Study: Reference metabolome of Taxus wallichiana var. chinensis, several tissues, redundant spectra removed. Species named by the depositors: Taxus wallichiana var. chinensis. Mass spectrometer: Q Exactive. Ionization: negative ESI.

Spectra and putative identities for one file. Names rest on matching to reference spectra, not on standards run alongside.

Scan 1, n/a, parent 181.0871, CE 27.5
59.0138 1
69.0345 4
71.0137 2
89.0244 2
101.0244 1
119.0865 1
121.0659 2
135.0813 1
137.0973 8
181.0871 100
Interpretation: The ion is C10H13O3-.
Peak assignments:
59.0138 C2H3O2-
69.0345 C4H5O-
71.0137 C3H3O2-
89.0244 C3H5O3- loss of C7H8
101.0244 C4H5O3- loss of C6H8
119.0865 C9H11- loss of CH2O3
121.0659 C8H9O- loss of C2H4O2
135.0813 C9H11O- loss of CH2O2
137.0973 C9H13O- loss of CO2
181.0871 C10H13O3- precursor

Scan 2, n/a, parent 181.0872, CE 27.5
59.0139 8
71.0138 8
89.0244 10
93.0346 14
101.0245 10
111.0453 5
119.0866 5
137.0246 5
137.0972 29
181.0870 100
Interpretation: The ion is C10H13O3-.
Peak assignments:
59.0139 C2H3O2-
71.0138 C3H3O2-
89.0244 C3H5O3- loss of C7H8
93.0346 C6H5O- loss of C4H8O2
101.0245 C4H5O3- loss of C6H8
111.0453 C6H7O2- loss of C4H6O
119.0866 C9H11- loss of CH2O3
137.0246 C7H5O3- loss of C3H8
137.0972 C9H13O- loss of CO2
181.0870 C10H13O3- precursor

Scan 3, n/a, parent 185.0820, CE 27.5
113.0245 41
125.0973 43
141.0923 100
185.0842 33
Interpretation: The ion is C9H13O4-.
Peak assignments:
113.0245 C5H5O3- loss of C4H8O
141.0923 C8H13O2- loss of CO2
185.0842 C9H13O4- precursor

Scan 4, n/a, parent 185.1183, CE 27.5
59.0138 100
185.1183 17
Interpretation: The ion is C10H17O3-.
Peak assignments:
59.0138 C2H3O2-
185.1183 C10H17O3- precursor

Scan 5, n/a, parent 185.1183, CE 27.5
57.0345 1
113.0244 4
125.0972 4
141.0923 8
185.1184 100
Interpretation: The ion is C10H17O3-.
Peak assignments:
57.0345 C3H5O-
113.0244 C5H5O3- loss of C5H12
125.0972 C8H13O- loss of C2H4O2
141.0923 C8H13O2- loss of C2H4O
185.1184 C10H17O3- precursor

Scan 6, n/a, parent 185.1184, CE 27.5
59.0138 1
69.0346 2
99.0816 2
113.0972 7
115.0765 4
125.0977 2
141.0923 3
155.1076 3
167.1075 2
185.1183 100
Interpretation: The ion is C10H17O3-.
Peak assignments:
59.0138 C2H3O2-
69.0346 C4H5O-
99.0816 C6H11O- loss of C4H6O2
113.0972 C7H13O- loss of C3H4O2
115.0765 C6H11O2- loss of C4H6O
125.0977 C8H13O- loss of C2H4O2
141.0923 C8H13O2- loss of C2H4O
155.1076 C9H15O2- loss of CH2O
167.1075 C10H15O2- loss of H2O
185.1183 C10H17O3- precursor

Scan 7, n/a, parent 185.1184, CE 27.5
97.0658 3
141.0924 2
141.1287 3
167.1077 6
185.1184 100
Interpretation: The ion is C10H17O3-.
Peak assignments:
97.0658 C6H9O- loss of C4H8O2
141.0924 C8H13O2- loss of C2H4O
141.1287 C9H17O- loss of CO2
167.1077 C10H15O2- loss of H2O
185.1184 C10H17O3- precursor

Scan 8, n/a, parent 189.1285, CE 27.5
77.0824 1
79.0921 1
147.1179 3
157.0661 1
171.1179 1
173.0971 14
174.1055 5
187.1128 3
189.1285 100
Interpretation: Ion C13H17O-, likely [M-H]- of C13H18O; structure open.
Peak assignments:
147.1179 C11H15- loss of C2H2O
171.1179 C13H15- loss of H2O
173.0971 C12H13O- loss of CH4
174.1055 C12H14O-•
189.1285 C13H17O- precursor

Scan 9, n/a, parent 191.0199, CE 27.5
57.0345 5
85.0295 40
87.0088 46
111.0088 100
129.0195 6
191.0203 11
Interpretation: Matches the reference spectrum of Citric acid. Formula C6H8O7, ion [M-H]-, structure C(C(=O)O)C(O)(CC(=O)O)C(=O)O. Belongs to Organic acids and derivatives > Carboxylic acids and derivatives.
Peak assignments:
57.0345 C3H5O-
85.0295 C4H5O2-
87.0088 C3H3O3-
111.0088 C5H3O3- loss of CH4O4
129.0195 C5H5O4- loss of CH2O3
191.0203 C6H7O7- precursor

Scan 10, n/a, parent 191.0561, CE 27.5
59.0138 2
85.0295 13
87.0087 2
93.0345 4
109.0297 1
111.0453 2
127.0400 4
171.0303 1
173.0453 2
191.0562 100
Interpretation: [M-H]-, C7H12O6, O=C(O)C1(O)CC(O)C(O)C(O)C1, Quinic acid [level 2]. Compound class: Organooxygen compounds.
Peak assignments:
59.0138 C2H3O2- acetate or sugar cross-ring ion
85.0295 C4H5O2-
87.0087 C3H3O3-
93.0345 C6H5O- loss of CH6O5
109.0297 C6H5O2- loss of CH6O4
111.0453 C6H7O2- loss of CH4O4
127.0400 C6H7O3- loss of CH2O2 + H2O
173.0453 C7H9O5- loss of H2O
191.0562 C7H11O6- precursor

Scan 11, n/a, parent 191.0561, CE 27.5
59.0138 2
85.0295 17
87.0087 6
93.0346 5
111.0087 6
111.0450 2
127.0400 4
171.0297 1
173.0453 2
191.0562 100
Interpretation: [M-H]- of Quinic acid (C7H12O6); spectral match. OC1(C(=O)O)CC(O)C(O)C(O)C1. (Organooxygen compounds).
Peak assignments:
59.0138 C2H3O2- acetate or sugar cross-ring ion
85.0295 C4H5O2-
87.0087 C3H3O3-
93.0346 C6H5O- loss of CH6O5
111.0450 C6H7O2- loss of CH4O4
127.0400 C6H7O3- loss of CH2O2 + H2O
173.0453 C7H9O5- loss of H2O
191.0562 C7H11O6- precursor

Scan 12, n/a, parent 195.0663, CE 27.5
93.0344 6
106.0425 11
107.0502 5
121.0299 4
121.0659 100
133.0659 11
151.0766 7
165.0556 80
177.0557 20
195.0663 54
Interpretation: Ion C10H11O4-, likely [M-H]- of C10H12O4; structure open.
Candidates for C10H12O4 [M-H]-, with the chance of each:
3-hydroxy-4-(2-hydroxy-1-methylethyl)benzoic acid, CC(CO)c1ccc(C(=O)O)cc1O: 0.26
CC1OC=C2C(=O)OCC=C2C1CO: 0.08
something else: 0.66
Peak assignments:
93.0344 C6H5O-
106.0425 C7H6O-•
107.0502 C7H7O- loss of C3H4O3
121.0659 C8H9O- loss of C2H2O3
133.0659 C9H9O- loss of CH2O3
151.0766 C9H11O2- loss of CO2
165.0556 C9H9O3- loss of CH2O
177.0557 C10H9O3- loss of H2O
195.0663 C10H11O4- precursor

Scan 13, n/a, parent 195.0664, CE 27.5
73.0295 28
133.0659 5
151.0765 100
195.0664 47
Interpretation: Ion C10H11O4-, likely [M-H]- of C10H12O4; structure open.
Peak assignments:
73.0295 C3H5O2-
133.0659 C9H9O- loss of CH2O3
151.0765 C9H11O2- loss of CO2
195.0664 C10H11O4- precursor

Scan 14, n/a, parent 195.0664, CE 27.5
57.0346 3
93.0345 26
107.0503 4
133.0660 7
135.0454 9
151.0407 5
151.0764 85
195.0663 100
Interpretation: The ion is C10H11O4-. Class: Benzene and substituted derivatives.
Peak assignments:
93.0345 C6H5O-
107.0503 C7H7O- loss of C3H4O3
133.0660 C9H9O- loss of CH2O3
135.0454 C8H7O2- loss of C2H4O2
151.0407 C8H7O3- loss of C2H4O
151.0764 C9H11O2- loss of CO2
195.0663 C10H11O4- precursor

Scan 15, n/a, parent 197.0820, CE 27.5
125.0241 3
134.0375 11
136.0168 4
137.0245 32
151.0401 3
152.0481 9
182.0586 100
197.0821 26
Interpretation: Ion C10H13O4-, likely [M-H]- of C10H14O4; structure open. Class: Phenols.
Peak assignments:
134.0375 C8H6O2-•
137.0245 C7H5O3- loss of C3H8O
182.0586 C9H10O4-•
197.0821 C10H13O4- precursor

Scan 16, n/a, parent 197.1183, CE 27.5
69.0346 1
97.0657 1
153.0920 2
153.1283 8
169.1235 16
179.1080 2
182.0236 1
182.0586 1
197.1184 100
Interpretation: The ion is C11H17O3-.
Peak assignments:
69.0346 C4H5O-
97.0657 C6H9O-
153.0920 C9H13O2- loss of C2H4O
153.1283 C10H17O- loss of CO2
169.1235 C10H17O2- loss of CO
179.1080 C11H15O2- loss of H2O
197.1184 C11H17O3- precursor

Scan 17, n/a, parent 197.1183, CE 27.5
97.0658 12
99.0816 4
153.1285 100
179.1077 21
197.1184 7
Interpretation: The ion is C11H17O3-.
Peak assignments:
97.0658 C6H9O-
153.1285 C10H17O- loss of CO2
179.1077 C11H15O2- loss of H2O
197.1184 C11H17O3- precursor

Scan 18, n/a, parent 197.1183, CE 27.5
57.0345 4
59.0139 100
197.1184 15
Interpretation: The ion is C11H17O3-.
Peak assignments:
59.0139 C2H3O2-
197.1184 C11H17O3- precursor

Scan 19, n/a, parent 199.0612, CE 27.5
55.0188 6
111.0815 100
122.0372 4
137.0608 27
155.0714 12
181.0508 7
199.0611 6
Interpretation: The ion is C9H11O5-.
Peak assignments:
55.0188 C3H3O-
111.0815 C7H11O- loss of C2O4
137.0608 C8H9O2- loss of CH2O3
155.0714 C8H11O3- loss of CO2
181.0508 C9H9O4- loss of H2O
199.0611 C9H11O5- precursor

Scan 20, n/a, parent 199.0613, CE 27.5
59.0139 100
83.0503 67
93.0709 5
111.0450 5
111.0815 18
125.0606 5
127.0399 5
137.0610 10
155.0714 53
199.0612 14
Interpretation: The ion is C9H11O5-.
Peak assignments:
59.0139 C2H3O2-
83.0503 C5H7O-
93.0709 C7H9-
111.0450 C6H7O2- loss of C3H4O3
111.0815 C7H11O- loss of C2O4
125.0606 C7H9O2- loss of C2H2O3
127.0399 C6H7O3- loss of C3H4O2
137.0610 C8H9O2- loss of CH2O3
155.0714 C8H11O3- loss of CO2
199.0612 C9H11O5- precursor

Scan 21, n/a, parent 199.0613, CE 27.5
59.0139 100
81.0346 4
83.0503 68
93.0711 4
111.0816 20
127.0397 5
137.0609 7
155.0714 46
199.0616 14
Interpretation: The ion is C9H11O5-.
Peak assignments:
59.0139 C2H3O2-
83.0503 C5H7O-
93.0711 C7H9-
111.0816 C7H11O- loss of C2O4
127.0397 C6H7O3- loss of C3H4O2
137.0609 C8H9O2- loss of CH2O3
155.0714 C8H11O3- loss of CO2
199.0616 C9H11O5- precursor

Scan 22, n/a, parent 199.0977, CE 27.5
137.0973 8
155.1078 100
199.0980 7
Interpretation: Ion C10H15O4-, likely [M-H]- of C10H16O4; structure open.
Candidates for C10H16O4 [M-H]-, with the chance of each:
2,7-dimethyloct-4-enedioic acid, CC(CC=CCC(C)C(=O)O)C(=O)O: 0.11
2,6R-Dimethyl-2E-octen-1,8-dioic acid, CC(=CCCC(C)CC(=O)O)C(=O)O: 0.07
something else: 0.82
Peak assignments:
137.0973 C9H13O- loss of CH2O3
155.1078 C9H15O2- loss of CO2
199.0980 C10H15O4- precursor

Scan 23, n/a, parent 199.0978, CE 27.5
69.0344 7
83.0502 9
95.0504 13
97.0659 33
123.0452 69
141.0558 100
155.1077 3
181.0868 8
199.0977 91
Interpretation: Ion C10H15O4-, likely [M-H]- of C10H16O4; structure open.
Peak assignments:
69.0344 C4H5O-
83.0502 C5H7O-
95.0504 C6H7O-
97.0659 C6H9O-
123.0452 C7H7O2- loss of C3H8O2
141.0558 C7H9O3- loss of C3H6O
181.0868 C10H13O3- loss of H2O
199.0977 C10H15O4- precursor

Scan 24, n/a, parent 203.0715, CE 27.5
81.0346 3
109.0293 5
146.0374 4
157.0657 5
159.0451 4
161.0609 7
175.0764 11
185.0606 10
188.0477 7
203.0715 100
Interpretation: The ion is C12H11O3-.
Peak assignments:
81.0346 C5H5O-
109.0293 C6H5O2- loss of C6H6O
146.0374 C9H6O2-•
157.0657 C11H9O- loss of CH2O2
159.0451 C10H7O2- loss of C2H4O
161.0609 C10H9O2- loss of C2H2O
175.0764 C11H11O2- loss of CO
185.0606 C12H9O2- loss of H2O
188.0477 C11H8O3-•
203.0715 C12H11O3- precursor

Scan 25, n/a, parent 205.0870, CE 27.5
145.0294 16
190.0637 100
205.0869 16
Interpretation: The ion is C12H13O3-.
Peak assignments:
145.0294 C9H5O2- loss of C3H8O
190.0637 C11H10O3-•
205.0869 C12H13O3- precursor

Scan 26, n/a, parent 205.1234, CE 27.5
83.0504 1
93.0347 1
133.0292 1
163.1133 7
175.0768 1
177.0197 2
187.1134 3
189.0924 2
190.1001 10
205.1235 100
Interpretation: The ion is C13H17O2-.
Peak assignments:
83.0504 C5H7O-
93.0347 C6H5O-
133.0292 C8H5O2- loss of C5H12
163.1133 C11H15O- loss of C2H2O
175.0768 C11H11O2- loss of C2H6
187.1134 C13H15O- loss of H2O
189.0924 C12H13O2- loss of CH4
190.1001 C12H14O2-•
205.1235 C13H17O2- precursor

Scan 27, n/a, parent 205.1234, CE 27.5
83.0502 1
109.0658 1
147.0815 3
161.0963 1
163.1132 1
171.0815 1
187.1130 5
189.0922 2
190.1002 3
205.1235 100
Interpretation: The ion is C13H17O2-.
Peak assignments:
83.0502 C5H7O-
109.0658 C7H9O- loss of C6H8O
147.0815 C10H11O- loss of C3H6O
161.0963 C11H13O- loss of C2H4O
163.1132 C11H15O- loss of C2H2O
171.0815 C12H11O- loss of CH6O
187.1130 C13H15O- loss of H2O
189.0922 C12H13O2- loss of CH4
190.1002 C12H14O2-•
205.1235 C13H17O2- precursor

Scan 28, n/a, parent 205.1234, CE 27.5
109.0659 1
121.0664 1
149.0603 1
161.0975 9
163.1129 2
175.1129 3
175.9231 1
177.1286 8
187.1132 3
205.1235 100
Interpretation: The ion is C13H17O2-.
Peak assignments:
109.0659 C7H9O- loss of C6H8O
121.0664 C8H9O- loss of C5H8O
149.0603 C9H9O2- loss of C4H8
161.0975 C11H13O- loss of C2H4O
163.1129 C11H15O- loss of C2H2O
175.1129 C12H15O- loss of CH2O
177.1286 C12H17O- loss of CO
187.1132 C13H15O- loss of H2O
205.1235 C13H17O2- precursor

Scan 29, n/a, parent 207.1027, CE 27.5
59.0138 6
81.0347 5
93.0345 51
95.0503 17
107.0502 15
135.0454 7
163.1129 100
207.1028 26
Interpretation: The ion is C12H15O3-.
Peak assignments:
59.0138 C2H3O2-
81.0347 C5H5O-
93.0345 C6H5O-
95.0503 C6H7O-
107.0502 C7H7O-
135.0454 C8H7O2- loss of C4H8O
163.1129 C11H15O- loss of CO2
207.1028 C12H15O3- precursor

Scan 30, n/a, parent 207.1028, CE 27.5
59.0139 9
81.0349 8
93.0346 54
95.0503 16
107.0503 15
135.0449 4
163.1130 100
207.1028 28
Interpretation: The ion is C12H15O3-.
Peak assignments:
59.0139 C2H3O2-
81.0349 C5H5O-
93.0346 C6H5O-
95.0503 C6H7O-
107.0503 C7H7O-
135.0449 C8H7O2- loss of C4H8O
163.1130 C11H15O- loss of CO2
207.1028 C12H15O3- precursor
